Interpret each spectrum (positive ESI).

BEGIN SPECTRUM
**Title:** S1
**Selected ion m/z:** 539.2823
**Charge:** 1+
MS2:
539.2823, 999 (C26H44NaO10+ precursor)
521.2705, 673 (C26H42NaO9+ (loss of H2O))
321.2029, 396 (C17H30NaO4+)
449.2502, 233 (C23H38NaO7+ (loss of C3H6O3))
431.2386, 76 (C23H36NaO6+ (loss of C3H8O4))
214.2458, 75
395.1671, 66 (C18H28NaO8+ (loss of C8H16O2))
303.1931, 66 (C17H28NaO3+)
193.0836, 44 (C9H14NaO3+)
307.1878, 41 (C16H28NaO4+)
119.0847, 36 (C9H11+)
337.1611, 33 (C16H26NaO6+)
123.0804, 31 (C8H11O+)
524.4467, 31
170.0482, 30
412.6584, 29
235.1325, 29 (C14H19O3+)
147.9783, 28
END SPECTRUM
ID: C26H44NaO10+; most likely C26H44O10 as [M+Na]+. No structure assigned. Estimated probability 0.96. Observed at 483 s.

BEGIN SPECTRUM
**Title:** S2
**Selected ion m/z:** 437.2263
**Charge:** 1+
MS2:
437.2255, 999 (C18H39NaO8P+ precursor)
337.1379, 531 (C12H27NaO7P+ (loss of C6H12O))
237.0495, 102 (C6H15NaO6P+)
219.0387, 85 (C6H13NaO5P+)
157.0833, 79 (C6H14NaO3+)
146.9815, 73 (C2H5NaO4P+)
221.0546, 68 (C6H15NaO5P+)
321.1425, 52 (C12H27NaO6P+ (loss of C6H12O2))
203.0440, 21
164.9916, 11
279.1951, 8
377.1924, 7
333.2044, 7
125.0966, 7
127.0756, 6
379.2875, 6
414.1248, 5
419.2925, 5
END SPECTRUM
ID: C18H39NaO8P+; most likely C18H39O8P as [M+Na]+. No structure assigned. Estimated probability 0.97. Observed at 484 s.
Possible structures for C18H39O8P [M+Na]+ (probability): bis(2-butoxyethyl) 2-(4-hydroxybutoxy)ethyl phosphate, CCCCOCCOP(=O)(OCCOCCCC)OCCOCCCCO (0.36); bis(2-butoxyethyl) 2-(3-hydroxybutoxy)ethyl phosphate, CCCCOCCOP(=O)(OCCOCCCC)OCCOCCC(C)O (0.25); bis(2-butoxyethyl) 2-(2-hydroxybutoxy)ethyl phosphate, CCCCOCCOP(=O)(OCCOCCCC)OCCOCC(O)CC (in silico) (0.04); other (0.35)

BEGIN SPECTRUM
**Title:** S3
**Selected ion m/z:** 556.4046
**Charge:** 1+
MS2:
115.0750, 999 (C6H11O2+)
117.0907, 187 (C6H13O2+)
97.0643, 131 (C6H9O+)
59.0499, 89 (C3H7O+)
175.1337, 44
59.0470, 40
99.0805, 38
173.1177, 36
87.0442, 30
133.0860, 28
87.0809, 26
251.0901, 18
249.1107, 17
305.1744, 17
277.8554, 16
378.4244, 16
155.1080, 16
123.0947, 15
END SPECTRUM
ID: C27H58NO10+; most likely C27H54O10 as [M+NH4]+. No structure assigned. Estimated probability 0.94. Observed at 488 s.

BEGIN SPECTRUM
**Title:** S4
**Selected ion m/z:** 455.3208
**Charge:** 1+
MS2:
89.0593, 999 (C4H9O2+)
133.0857, 516 (C6H13O3+)
85.1008, 399 (C6H13+)
177.1119, 92 (C8H17O4+)
107.0700, 82 (C4H11O3+)
117.0906, 61 (C6H13O2+)
129.1272, 56 (C8H17O+)
173.1537, 45 (C10H21O2+)
73.0645, 41 (C4H9O+)
87.0437, 39
69.0697, 36
395.1668, 29
130.0862, 20
149.1166, 16
83.0852, 15
57.0702, 13
135.1012, 13
131.0699, 12
END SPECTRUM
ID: The ion is C22H47O9+. Estimated probability 0.99. Observed at 443 s.

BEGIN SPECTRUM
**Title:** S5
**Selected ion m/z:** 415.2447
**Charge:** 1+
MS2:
199.0726, 999 (C6H16O5P+)
243.0986, 955 (C8H20O6P+ (loss of C10H20O2))
143.0100, 944 (C2H8O5P+)
101.0957, 331 (C6H13O+ (*CCOCCCC))
297.1457, 305 (C12H26O6P+ (loss of C6H14O2))
197.0569, 209 (C6H14O5P+)
83.0851, 177 (C6H11+)
124.9995, 154 (C2H6O4P+)
299.1612, 148 (C12H28O6P+ (loss of C6H12O2))
98.9839, 141 (H4O4P+)
343.1862, 80 (C14H32O7P+ (loss of C4H8O))
225.0894, 71
57.0706, 70 (C4H9+ (*CCCC))
55.0551, 66
71.0495, 62 (C4H7O+)
155.0103, 62 (C3H8O5P+)
169.0261, 58 (C4H10O5P+)
187.0370, 55 (C4H12O6P+)
END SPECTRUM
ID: Level 2: C18H39O8P | [M+H]+ | CCCCOCCOP(=O)(OCCOCCCC)OCCOCCC(C)O. Observed at 484 s.

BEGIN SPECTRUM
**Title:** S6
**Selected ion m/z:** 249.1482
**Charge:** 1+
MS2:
249.1470, 999 (C15H21O3+ precursor)
231.1376, 220 (C15H19O2+ (loss of H2O))
137.0594, 99 (C8H9O2+ (loss of C7H12O))
151.0750, 75 (C9H11O2+ (loss of C6H10O))
189.0908, 51 (C12H13O2+ (loss of C3H8O))
203.1426, 48 (C14H19O+ (loss of CH2O2))
189.1273, 38 (C13H17O+ (loss of C2H4O2))
121.1009, 35 (C9H13+ (loss of C6H8O3))
107.0852, 30 (C8H11+ (loss of C7H10O3))
231.1051, 28
207.1373, 27 (C13H19O2+ (loss of C2H2O))
191.1061, 24 (C12H15O2+ (loss of C3H6O))
231.1748, 22
203.1066, 22 (C13H15O2+ (loss of C2H6O))
175.1115, 22 (C12H15O+ (loss of C3H6O2))
161.0957, 22 (C11H13O+ (loss of C4H8O2))
213.1274, 20 (C15H17O+ (loss of 2 H2O))
185.1317, 20 (C14H17+ (loss of CH2O2 + H2O))
END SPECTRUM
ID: C15H21O3+; most likely C15H20O3 as [M+H]+. No structure assigned. Estimated probability 0.85. Observed at 406 s.

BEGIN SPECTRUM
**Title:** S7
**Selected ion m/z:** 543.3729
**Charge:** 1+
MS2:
89.0593, 999 (C4H9O2+)
133.0856, 591 (C6H13O3+)
85.1008, 433 (C6H13+)
469.2192, 115
87.0439, 105 (C4H7O2+)
107.0703, 100 (C4H11O3+)
163.0738, 93
197.0783, 77
177.1108, 75 (C8H17O4+)
313.0176, 73
129.1271, 71 (C8H17O+)
389.8032, 68
519.9783, 65
172.9282, 65
357.1046, 65
117.0907, 65 (C6H13O2+)
398.9246, 63
77.0780, 62
END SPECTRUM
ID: C26H55O11+; most likely C26H54O11 as [M+H]+. No structure assigned. Estimated probability 0.90. Observed at 452 s.
Possible structures for C26H54O11 [M+H]+ (probability): CCCCCCOCCOCCOCCOCCOCCOCCOCCOCCOCCOCCO (0.41); other (0.59)

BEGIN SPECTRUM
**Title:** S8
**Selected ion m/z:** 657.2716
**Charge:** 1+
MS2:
381.1514, 999 (C17H26NaO8+)
467.1878, 758 (C21H32NaO10+ (loss of C8H14O5))
295.1149, 739 (C13H20NaO6+)
657.2689, 714 (C29H46NaO15+ precursor)
281.0992, 562 (C12H18NaO6+)
367.1357, 486 (C16H24NaO8+)
385.1464, 446 (C16H26NaO9+)
399.1618, 413 (C17H28NaO9+)
485.1987, 390
299.1097, 366 (C12H20NaO7+)
553.2237, 360 (C25H38NaO12+ (loss of C4H8O3))
571.2347, 245 (C25H40NaO13+ (loss of C4H6O2))
195.0627, 205 (C8H12NaO4+)
313.1255, 205 (C13H22NaO7+)
471.1819, 167 (C20H32NaO11+ (loss of C9H14O4))
213.0730, 160 (C8H14NaO5+)
209.0785, 149 (C9H14NaO4+)
453.1720, 113 (C20H30NaO10+)
END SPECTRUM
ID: C29H46NaO15+; most likely C29H46O15 as [M+Na]+. No structure assigned. Estimated probability 0.96. Observed at 486 s.
Possible structures for C29H46O15 [M+Na]+ (probability): COC(=O)CC(C)OC(=O)CC(C)OC(=O)CC(C)OC(=O)CC(C)OC(=O)CC(C)OC(=O)CC(C)OC(=O)CC(C)O (in silico) (0.18); other (0.82)

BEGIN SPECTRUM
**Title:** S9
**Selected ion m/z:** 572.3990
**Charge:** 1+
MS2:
131.0700, 999 (C6H11O3+)
59.0498, 149 (C3H7O+)
103.0750, 101 (C5H11O2+)
117.0907, 97 (C6H13O2+)
59.0467, 35
175.1327, 27
189.1114, 22
115.0749, 14
149.0806, 13
99.0803, 11
END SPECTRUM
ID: C27H58NO11+; most likely C27H54O11 as [M+NH4]+. No structure assigned. Estimated probability 0.97. Observed at 468 s.
Possible structures for C27H54O11 [M+NH4]+ (probability): CC(O)COC(C)COC(C)COC(C)COC(C)COC(C)COC(C)COC(C)COC(C)C(=O)O (in silico) (0.21); CC(O)COC(C)COC(C)COC(C)C(=O)OC(C)COC(C)COC(C)COC(C)COC(C)CO (0.06); CC(O)COC(C)COC(C)COC(C)COC(C)COC(C)COC(C)COC(C)COCCC(=O)O (0.04); other (0.69)

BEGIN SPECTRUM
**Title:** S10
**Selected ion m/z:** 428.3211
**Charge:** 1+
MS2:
89.0593, 999 (C4H9O2+)
133.0856, 789 (C6H13O3+)
85.1008, 412 (C6H13+)
177.1118, 231 (C8H17O4+)
173.1532, 181 (C10H21O2+)
129.1271, 110 (C8H17O+)
107.0698, 78 (C4H11O3+)
217.1793, 68 (C12H25O3+)
117.0907, 66 (C6H13O2+)
327.2003, 52 (C14H31O8+ (loss of C6H15N))
73.0644, 41 (C4H9O+)
411.2942, 34
69.0696, 33
283.1745, 30
87.0437, 28
151.0961, 26
130.0859, 24
239.1483, 24
END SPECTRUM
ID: C20H46NO8+; most likely C20H42O8 as [M+NH4]+. No structure assigned. Class: Organooxygen compounds. Estimated probability 0.99. Observed at 439 s.
Possible structures for C20H42O8 [M+NH4]+ (probability): CCCCCCOCCOCCOCCOCCOCCOCCOCCO (0.47); CCC(C)CCOCCOCCOCCOCCOCCOCCOCCO (0.12); other (0.41)

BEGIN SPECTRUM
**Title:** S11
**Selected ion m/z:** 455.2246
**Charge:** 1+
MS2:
455.2249, 999 (C21H36NaO9+ precursor)
267.1198, 222 (C12H20NaO5+ (loss of C9H16O4))
211.0937, 193 (C9H16NaO4+)
245.1377, 65 (C12H21O5+)
189.1113, 22 (C9H17O4+)
309.1310, 16 (C14H22NaO6+ (loss of C7H14O3))
209.0781, 14 (C9H14NaO4+)
151.0751, 11 (C9H11O2+)
265.1044, 11 (C12H18NaO5+ (loss of C9H18O4))
395.1657, 10 (C18H28NaO8+ (loss of C3H8O))
135.0801, 10 (C9H11O+)
171.1006, 10 (C9H15O3+)
437.2212, 9
281.1339, 8
225.0739, 8
261.1462, 8
437.1620, 8
223.0958, 8
END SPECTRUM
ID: C21H36NaO9+; most likely C21H36O9 as [M+Na]+. No structure assigned. Estimated probability 0.95. Observed at 408 s.

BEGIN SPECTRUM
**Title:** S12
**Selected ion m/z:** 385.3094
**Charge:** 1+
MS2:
385.3094, 999 (C26H41O2+ precursor)
367.2984, 108 (C26H39O+ (loss of H2O))
141.0905, 92 (C8H13O2+)
349.2868, 77 (C26H37+ (loss of 2 H2O))
253.1940, 66 (C19H25+ (loss of C7H16O2))
129.0907, 65 (C7H13O2+)
135.1165, 64 (C10H15+)
227.1801, 54
109.1009, 52 (C8H13+)
159.1166, 51 (C12H15+)
161.1319, 51 (C12H17+)
121.1010, 48 (C9H13+)
215.1788, 47 (C16H23+ (loss of C10H18O2))
145.1008, 46 (C11H13+)
147.1164, 44 (C11H15+)
95.0854, 41 (C7H11+)
125.0953, 40 (C8H13O+)
323.2729, 39 (C24H35+ (loss of C2H6O2))
END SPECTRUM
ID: The ion is C26H41O2+. Estimated probability 0.99. Observed at 450 s.

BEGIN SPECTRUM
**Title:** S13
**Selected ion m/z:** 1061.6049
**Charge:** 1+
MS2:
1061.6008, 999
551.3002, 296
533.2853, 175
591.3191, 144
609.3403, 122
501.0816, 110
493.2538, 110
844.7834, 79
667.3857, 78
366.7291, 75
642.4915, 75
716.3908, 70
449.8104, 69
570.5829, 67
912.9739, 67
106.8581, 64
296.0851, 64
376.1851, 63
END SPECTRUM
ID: Not annotated. Observed at 364 s.

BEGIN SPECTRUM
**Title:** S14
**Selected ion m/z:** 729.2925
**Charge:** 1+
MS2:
367.1355, 999 (C16H24NaO8+)
281.0990, 803 (C12H18NaO6+)
453.1721, 695 (C20H30NaO10+)
385.1460, 501 (C16H26NaO9+)
471.1826, 440 (C20H32NaO11+)
539.2086, 348 (C24H36NaO12+ (loss of C8H14O5))
729.2905, 288 (C32H50NaO17+ precursor)
299.1095, 280 (C12H20NaO7+)
557.2189, 205 (C24H38NaO13+ (loss of C8H12O4))
195.0624, 180 (C8H12NaO4+)
625.2462, 123
454.1756, 111
368.1387, 109
213.0728, 87 (C8H14NaO5+)
643.2561, 72
282.1026, 66
472.1852, 65
540.2114, 63
END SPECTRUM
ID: C32H50NaO17+; most likely C32H50O17 as [M+Na]+. No structure assigned. Class: Carboxylic acids and derivatives. Estimated probability 0.99. Observed at 492 s.
Possible structures for C32H50O17 [M+Na]+ (probability): CC(O)CC(=O)OC(C)CC(=O)OC(C)CC(=O)OC(C)CC(=O)OC(C)CC(=O)OC(C)CC(=O)OC(C)CC(=O)OC(C)CC(=O)O (in silico) (0.23); other (0.77)

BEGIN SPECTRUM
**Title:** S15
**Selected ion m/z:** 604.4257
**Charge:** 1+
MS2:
89.0593, 999 (C4H9O2+)
133.0856, 753 (C6H13O3+)
85.1008, 384 (C6H13+)
177.1119, 212 (C8H17O4+)
524.2717, 190
173.1534, 165 (C10H21O2+)
117.0905, 130 (C6H13O2+)
107.0699, 114 (C4H11O3+)
129.1276, 108 (C8H17O+)
73.0649, 78 (C4H9O+)
87.0441, 61 (C4H7O2+)
69.0702, 61 (C5H9+)
117.8956, 45
147.0182, 40
117.0305, 39
69.0767, 39
424.7027, 38
349.9563, 37
END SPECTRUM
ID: C28H62NO12+; most likely C28H58O12 as [M+NH4]+. No structure assigned. Estimated probability 0.97. Observed at 455 s.
Possible structures for C28H58O12 [M+NH4]+ (probability): CCCCCCOCCOCCOCCOCCOCCOCCOCCOCCOCCOCCOCCO (0.49); CCC(C)CCOCCOCCOCCOCCOCCOCCOCCOCCOCCOCCOCCO (in silico) (0.04); other (0.47)

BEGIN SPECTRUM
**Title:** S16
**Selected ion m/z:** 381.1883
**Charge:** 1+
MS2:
381.1882, 999 (C18H30NaO7+ precursor)
209.0781, 216 (C9H14NaO4+ (loss of C9H16O3))
223.0937, 195 (C10H16NaO4+ (loss of C8H14O3))
179.1040, 190 (C9H16NaO2+)
321.1675, 83 (C16H26NaO5+ (loss of C2H4O2))
233.1511, 74 (C13H22NaO2+ (loss of C5H8O5))
363.1783, 73 (C18H28NaO6+ (loss of H2O))
277.1392, 63
193.0841, 40
349.1623, 39 (C17H26NaO6+ (loss of CH4O))
307.1522, 38 (C17H23O5+ (loss of CH7NaO2))
363.2169, 34
337.1624, 31
335.1826, 29 (C17H28NaO5+ (loss of CH2O2))
195.0993, 29 (C9H16NaO3+ (loss of C9H14O4))
319.1874, 28 (C17H28NaO4+ (loss of CH2O3))
345.1692, 28
263.1255, 27 (C13H20NaO4+ (loss of C5H10O3))
END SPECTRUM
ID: C18H30NaO7+; most likely C18H30O7 as [M+Na]+. No structure assigned. Estimated probability 0.92. Observed at 378 s.

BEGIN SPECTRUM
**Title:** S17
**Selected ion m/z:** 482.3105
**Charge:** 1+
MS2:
186.1121, 999 (C9H16NO3+)
464.2997, 300 (C26H42NO6+ (loss of H2O))
482.3105, 218 (C26H44NO7+ precursor)
230.1382, 83 (C11H20NO4+)
446.2897, 44 (C26H40NO5+ (loss of 2 H2O))
252.1590, 35
200.1275, 18
228.1228, 13
END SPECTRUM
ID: The ion is C26H44NO7+. Estimated probability 0.99. Observed at 376 s.

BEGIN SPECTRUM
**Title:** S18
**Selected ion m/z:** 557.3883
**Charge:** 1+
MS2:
133.0856, 999 (C6H13O3+)
115.0750, 961 (C6H11O2+)
75.0436, 706 (C3H7O2+)
59.0494, 557 (C3H7O+)
173.1170, 554 (C9H17O3+)
117.0907, 539 (C6H13O2+)
113.0594, 357 (C6H9O2+)
57.0339, 336 (C3H5O+)
191.1279, 274 (C9H19O4+)
97.0643, 242 (C6H9O+)
99.0799, 234 (C6H11O+)
73.0281, 229 (C3H5O2+)
91.0382, 126 (C3H7O3+)
249.1683, 105 (C12H25O5+)
175.1313, 82
69.0696, 70 (C5H9+)
131.0693, 59 (C6H11O3+)
135.1008, 58 (C6H15O3+)
END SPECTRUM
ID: C27H57O11+; most likely C27H56O11 as [M+H]+. No structure assigned. Estimated probability 0.95. Observed at 392 s.

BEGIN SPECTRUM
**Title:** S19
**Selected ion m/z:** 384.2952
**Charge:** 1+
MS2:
89.0594, 999 (C4H9O2+)
133.0857, 754 (C6H13O3+)
85.1009, 431 (C6H13+)
177.1119, 230 (C8H17O4+)
173.1534, 189 (C10H21O2+)
283.1746, 125 (C12H27O7+ (loss of C6H15N))
107.0700, 101 (C4H11O3+)
129.1271, 99 (C8H17O+)
367.2686, 89 (C18H39O7+ (loss of NH3))
217.1793, 55
117.0907, 51 (C6H13O2+)
239.1485, 40 (C10H23O6+ (loss of C8H19NO))
195.1229, 36
151.0959, 33
69.0695, 31
73.0645, 30
323.2428, 25
221.1386, 18
END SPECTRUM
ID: C18H42NO7+; most likely C18H38O7 as [M+NH4]+. No structure assigned. Class: Organooxygen compounds. Estimated probability 0.97. Observed at 432 s.
Possible structures for C18H38O7 [M+NH4]+ (probability): CCCCCCOCCOCCOCCOCCOCCOCCO (0.16); CCC(C)CCOCCOCCOCCOCCOCCOCCO (0.10); CC(C)CCCOCCOCCOCCOCCOCCOCCO (in silico) (0.04); other (0.70)

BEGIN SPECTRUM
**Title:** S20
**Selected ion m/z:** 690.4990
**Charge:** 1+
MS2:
133.0856, 999 (C6H13O3+)
115.0750, 877 (C6H11O2+)
173.1168, 660 (C9H17O3+)
117.0907, 587 (C6H13O2+)
75.0437, 453 (C3H7O2+)
59.0499, 394 (C3H7O+)
191.1276, 361 (C9H19O4+)
99.0801, 259 (C6H11O+)
113.0596, 259 (C6H9O2+)
97.0645, 208 (C6H9O+)
57.0343, 187 (C3H5O+)
73.0281, 166 (C3H5O2+)
59.0469, 152
175.1329, 125 (C9H19O3+)
249.1691, 116 (C12H25O5+)
91.0390, 89 (C3H7O3+)
131.0701, 79 (C6H11O3+)
57.0315, 73
END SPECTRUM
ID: C33H72NO13+; most likely C33H68O13 as [M+NH4]+. No structure assigned. Estimated probability 0.92. Observed at 458 s.

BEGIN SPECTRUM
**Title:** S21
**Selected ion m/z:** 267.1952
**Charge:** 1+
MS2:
267.1946, 999 (C16H27O3+ precursor)
249.1843, 461 (C16H25O2+ (loss of H2O))
207.1740, 80 (C14H23O+ (loss of C2H4O2))
249.1483, 62
95.0486, 58 (C6H7O+ (loss of C10H20O2))
121.1009, 54 (C9H13+ (loss of C7H14O3))
239.2005, 53 (C15H27O2+ (loss of CO))
225.1843, 47 (C14H25O2+ (loss of C2H2O))
133.1013, 42 (C10H13+ (loss of C6H14O3))
107.0849, 41 (C8H11+ (loss of C8H16O3))
123.0802, 39 (C8H11O+ (loss of C8H16O2))
169.0860, 38 (C9H13O3+ (loss of C7H14))
95.0854, 38 (C7H11+ (loss of C9H16O3))
81.0706, 37 (C6H9+ (loss of C10H18O3))
145.1015, 36 (C11H13+ (loss of C5H14O3))
93.0694, 32 (C7H9+ (loss of C9H18O3))
109.1007, 32 (C8H13+ (loss of C8H14O3))
213.1639, 30 (C16H21+ (loss of 3 H2O))
END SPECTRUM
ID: The ion is C16H27O3+. Estimated probability 1.00. Observed at 474 s.

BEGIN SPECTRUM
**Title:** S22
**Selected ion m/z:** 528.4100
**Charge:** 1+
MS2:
117.0907, 999 (C6H13O2+)
59.0495, 540 (C3H7O+)
175.1327, 333 (C9H19O3+)
233.1743, 109 (C12H25O4+)
115.0746, 82 (C6H11O2+)
57.0340, 63 (C3H5O+)
131.0693, 55 (C6H11O3+)
99.0798, 31
193.0826, 29
415.7598, 27
70.9636, 26
87.9656, 25
50.9680, 23
END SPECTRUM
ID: C26H58NO9+; most likely C26H54O9 as [M+NH4]+. No structure assigned. Estimated probability 0.94. Observed at 431 s.
Possible structures for C26H54O9 [M+NH4]+ (probability): CCOC(C)COC(C)COC(C)COC(C)COC(C)COC(C)COC(C)COC(C)CO (0.35); CCOCC(C)OCC(C)OCC(C)OCC(C)OCC(C)OCC(C)OCC(C)OCC(C)O (0.19); other (0.46)

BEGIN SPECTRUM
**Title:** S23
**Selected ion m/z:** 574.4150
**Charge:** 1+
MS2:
133.0856, 999 (C6H13O3+)
115.0750, 673 (C6H11O2+)
173.1169, 557 (C9H17O3+)
117.0906, 398 (C6H13O2+)
75.0437, 348 (C3H7O2+)
191.1274, 281 (C9H19O4+)
113.0594, 236 (C6H9O2+)
59.0499, 188 (C3H7O+)
99.0802, 174 (C6H11O+)
57.0343, 146 (C3H5O+)
97.0644, 146 (C6H9O+)
73.0288, 138 (C3H5O2+)
249.1708, 120 (C15H23NO2+•)
231.1595, 94
91.0390, 88 (C3H7O3+)
57.0315, 79
175.1337, 77
307.2112, 70 (C15H31O6+)
END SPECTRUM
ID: C27H60NO11+; most likely C27H56O11 as [M+NH4]+. No structure assigned. Estimated probability 0.96. Observed at 391 s.

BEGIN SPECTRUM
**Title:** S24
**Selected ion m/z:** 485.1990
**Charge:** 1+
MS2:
485.1961, 999 (C21H34NaO11+ precursor)
295.1143, 618 (C13H20NaO6+ (loss of C8H14O5))
381.1509, 456 (C17H26NaO8+ (loss of C4H8O3))
313.1247, 371 (C13H22NaO7+ (loss of C8H12O4))
399.1610, 302 (C17H28NaO9+ (loss of C4H6O2))
281.0989, 251 (C12H18NaO6+)
299.1091, 185 (C12H20NaO7+ (loss of C9H14O4))
209.0778, 148 (C9H14NaO4+)
213.0730, 124 (C8H14NaO5+)
195.0627, 100 (C8H12NaO4+)
227.0885, 94 (C9H16NaO5+)
385.1485, 67 (C18H25O9+ (loss of C3H9NaO2))
181.0833, 37 (C8H14NaO3+)
195.1002, 35 (C11H15O3+)
223.0951, 33 (C12H15O4+)
137.0585, 23
339.2671, 22
231.1017, 22
END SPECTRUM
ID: C21H34NaO11+; most likely C21H34O11 as [M+Na]+. No structure assigned. Class: Carboxylic acids and derivatives. Estimated probability 0.99. Observed at 411 s.
Possible structures for C21H34O11 [M+Na]+ (probability): COC(=O)CC(C)OC(=O)CC(C)OC(=O)CC(C)OC(=O)CC(C)OC(=O)CC(C)O (in silico) (0.20); other (0.80)

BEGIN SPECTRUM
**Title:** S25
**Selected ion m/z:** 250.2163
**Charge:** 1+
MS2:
250.2159, 999 (C16H28NO+ precursor)
208.2056, 639 (C14H26N+ (loss of C2H2O))
191.1791, 175 (C14H23+ (loss of C2H5NO))
135.1165, 109 (C10H15+ (loss of C6H13NO))
138.0911, 93 (C8H12NO+ (loss of C8H16))
209.1895, 61 (C14H25O+ (loss of C2H3N))
152.1432, 26 (C10H18N+ (loss of C6H10O))
194.1536, 24
121.1010, 24
149.1322, 24
107.0851, 22
232.1759, 13
83.0857, 12
124.0756, 12
110.0968, 11
93.0698, 11
124.1121, 9
153.1276, 8
END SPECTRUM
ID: The ion is C16H28NO+. Estimated probability 0.99. Observed at 504 s.

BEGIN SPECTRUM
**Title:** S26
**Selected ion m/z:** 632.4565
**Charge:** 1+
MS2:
133.0856, 999 (C6H13O3+)
115.0749, 724 (C6H11O2+)
117.0908, 616 (C6H13O2+)
173.1169, 531 (C9H17O3+)
75.0436, 416 (C3H7O2+)
103.0387, 316 (C4H7O3+)
191.1275, 296 (C9H19O4+)
59.0498, 296 (C3H7O+)
113.0597, 250 (C6H9O2+)
99.0804, 213 (C6H11O+)
97.0648, 190 (C6H9O+)
89.0597, 159 (C4H9O2+)
57.0343, 150 (C3H5O+)
73.0287, 140 (C3H5O2+)
175.1330, 106 (C9H19O3+)
307.2150, 103
72.9879, 77
115.1081, 70
END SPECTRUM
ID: C30H66NO12+; most likely C30H62O12 as [M+NH4]+. No structure assigned. Estimated probability 0.92. Observed at 420 s.

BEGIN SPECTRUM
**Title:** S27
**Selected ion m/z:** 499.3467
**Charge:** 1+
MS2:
89.0593, 999 (C4H9O2+)
133.0856, 493 (C6H13O3+)
85.1008, 398 (C6H13+)
177.1116, 87 (C8H17O4+)
107.0698, 87 (C4H11O3+)
117.0906, 83 (C6H13O2+)
129.1270, 61 (C8H17O+)
87.0436, 60 (C4H7O2+)
73.0645, 47 (C4H9O+)
115.0747, 41 (C6H11O2+)
173.1532, 39
69.0695, 30
130.0862, 23
90.0627, 20
131.0699, 16
309.1331, 15
59.0494, 15
149.1175, 15
END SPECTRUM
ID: The ion is C24H51O10+. Estimated probability 0.98. Observed at 446 s.

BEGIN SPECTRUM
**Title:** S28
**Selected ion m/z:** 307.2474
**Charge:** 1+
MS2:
59.0499, 999 (C3H7O+)
59.0468, 335
117.0907, 324 (C6H13O2+ (loss of C10H22O3))
173.1532, 299 (C10H21O2+ (loss of C6H14O3))
115.1114, 273 (C7H15O+ (loss of C9H20O4))
289.1793, 193
185.1356, 142
247.1686, 96
261.1849, 90
289.2174, 83
179.1068, 74
137.0963, 72 (C9H13O+ (loss of C7H22O4))
121.1012, 66 (C9H13+ (loss of C7H22O5))
151.0752, 65
271.1691, 61
163.1120, 59 (C11H15O+ (loss of C5H20O4))
123.0805, 59 (C8H11O+ (loss of C8H24O4))
57.0706, 57 (C4H9+)
END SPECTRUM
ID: C16H35O5+; most likely C16H34O5 as [M+H]+. No structure assigned. Estimated probability 0.98. Observed at 492 s.
Possible structures for C16H34O5 [M+H]+ (probability): CCCCOCC(C)OCC(C)OCC(C)OCC(C)O (0.13); 2-[2-[2-(2-butoxypropoxy)propoxy]propoxy]propan-1-ol, CCCCOC(C)COC(C)COC(C)COC(C)CO (0.04); other (0.83)

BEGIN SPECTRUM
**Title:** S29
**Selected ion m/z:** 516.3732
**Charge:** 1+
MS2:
89.0593, 999 (C4H9O2+)
133.0856, 755 (C6H13O3+)
85.1008, 393 (C6H13+)
177.1118, 203 (C8H17O4+)
173.1532, 139 (C10H21O2+)
129.1271, 101 (C8H17O+)
117.0908, 86 (C6H13O2+)
107.0699, 86 (C4H11O3+)
134.0890, 65
87.0437, 54 (C4H7O2+)
90.0626, 53
73.0645, 43 (C4H9O+)
217.1794, 40 (C12H25O3+)
69.0696, 37 (C5H9+)
86.1041, 30
131.0701, 23 (C6H11O3+)
130.0860, 23
178.1151, 22
END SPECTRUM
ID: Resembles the [M+NH4]+ spectrum of Polidocanol (CCCCCCCCCCCCOCCOCCOCCOCCOCCOCCOCCOCCOCCO, m/z 600.4681); the precursor differs by -C6H12. Formula C24H50O10, [M+NH4]+. Most simply C6H12 fewer (shorter chain), position undetermined. Treat the relationship as a lead only. Observed at 446 s.

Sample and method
Source given for the study: environmental samples
Mass spectrometer: LTQ Orbitrap Elite
Sample metadata: material: aerosol; site: Imperial Beach; setting: coastal air; method: LC-MS/MS positive mode, LTQ Orbitrap Elite; latitude and longitude as deposited: 32.58 N, 117.13 W
Dataset: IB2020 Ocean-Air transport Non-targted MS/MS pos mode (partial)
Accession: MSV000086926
